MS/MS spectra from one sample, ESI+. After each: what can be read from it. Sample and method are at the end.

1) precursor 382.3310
86.097,34%; 90.055,5%; 95.086,4% C7H11+; 118.086,100% C5H12NO2+; 132.102,27% C6H14NO2+;
146.118,21%; 336.325,14% C22H42NO+ loss of CH2O2; 364.318,4%; 382.331,36% C23H44NO3+ (precursor)
Annotation?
Tentative: FA 18:1 amide of valine (C23H43NO3, [M+H]+). RT = 8.3 min

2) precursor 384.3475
83.086,3% C6H11+; 86.097,76% C5H12N+; 97.101,3% C7H13+; 132.102,100% C6H14NO2+; 303.305,2%;
321.314,4%; 338.341,37%; 366.338,3%; 384.348,14% C23H46NO3+ (precursor)
Which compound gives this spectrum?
Level 3: C23H45NO3 | [M+H]+ | CCCCCCCCCCCCCCCCC(=O)NC(CC(C)C)C(=O)O or isomer The spectrum does not place double bonds or branches. RT = 8.4 min

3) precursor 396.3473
86.097,70% C5H12N+; 132.102,100% C6H14NO2+; 350.341,9% C23H44NO+ loss of CH2O2; 378.336,2%; 396.346,20% C24H46NO3+ (precursor)
Best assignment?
C24H45NO3, seen as [M+H]+: FA 18:1 amide of leucine. RT = 8.3 min

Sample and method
Organism: Homo sapiens
Acquired on: Q Exactive
Study design: Fecal samples from participants of a citizen-science gut microbiome project (American Gut and UK gut) were analysed by mass spectrometry.
Sample: material: feces; method: Q Exactive
Dataset: AMG SeedGrant
MassIVE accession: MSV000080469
